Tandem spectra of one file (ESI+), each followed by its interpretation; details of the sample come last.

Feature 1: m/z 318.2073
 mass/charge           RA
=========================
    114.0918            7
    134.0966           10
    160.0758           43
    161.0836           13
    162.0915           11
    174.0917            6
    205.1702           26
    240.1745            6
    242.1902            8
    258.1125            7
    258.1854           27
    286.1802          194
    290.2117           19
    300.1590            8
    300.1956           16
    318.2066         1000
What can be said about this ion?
Composition C19H28NO3+; not identified further. Estimated probability 1.00. It comes off at 8.1 min.
Peak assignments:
- 134.0966 = C9H12N+
- 160.0758 = C10H10NO+
- 162.0915 = C10H12NO+
- 242.1902 = C17H24N+
- 258.1854 = C17H24NO+
- 286.1802 = C18H24NO2+
- 290.2117 = C18H28NO2+
- 318.2066 = precursor

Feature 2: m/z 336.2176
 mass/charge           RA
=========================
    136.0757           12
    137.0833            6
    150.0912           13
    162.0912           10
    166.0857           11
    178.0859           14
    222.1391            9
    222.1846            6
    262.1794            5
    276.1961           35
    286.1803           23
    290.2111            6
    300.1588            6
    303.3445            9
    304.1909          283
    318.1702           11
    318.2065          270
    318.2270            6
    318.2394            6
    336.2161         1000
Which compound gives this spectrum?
Composition C19H30NO4+; not identified further. Estimated probability 1.00. It comes off at 8.1 min.
Peak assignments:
- 136.0757 = C8H10NO+
- 150.0912 = C9H12NO+
- 178.0859 = C10H12NO2+
- 276.1961 = C17H26NO2+
- 286.1803 = C18H24NO2+
- 304.1909 = C18H26NO3+
- 318.2065 = C19H28NO3+
- 336.2161 = precursor

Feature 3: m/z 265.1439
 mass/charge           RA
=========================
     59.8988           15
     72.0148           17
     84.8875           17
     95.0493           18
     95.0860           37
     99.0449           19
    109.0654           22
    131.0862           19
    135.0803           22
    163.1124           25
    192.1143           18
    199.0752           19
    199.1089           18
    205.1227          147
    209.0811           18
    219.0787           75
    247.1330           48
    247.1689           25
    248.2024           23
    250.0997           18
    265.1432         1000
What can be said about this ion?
Composition C15H21O4+; not identified further. Estimated probability 0.98. It comes off at 8.2 min.
Peak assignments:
- 95.0493 = C6H7O+
- 95.0860 = C7H11+
- 99.0449 = C5H7O2+
- 109.0654 = C7H9O+
- 131.0862 = C10H11+
- 135.0803 = C9H11O+
- 163.1124 = C11H15O+
- 192.1143 = C12H16O2+•
- 199.0752 = C13H11O2+
- 205.1227 = C13H17O2+
- 209.0811 = C11H13O4+
- 247.1330 = C15H19O3+
- 265.1432 = precursor

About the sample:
Listed for the study as a whole: Synechococcus, environmental samples
Instrument: Orbitrap QExactive HF
Preparation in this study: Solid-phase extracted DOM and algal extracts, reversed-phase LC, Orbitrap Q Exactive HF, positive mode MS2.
This injection: material: algal extract
Study: DOM Interlab-LCMS 2021 - lab15
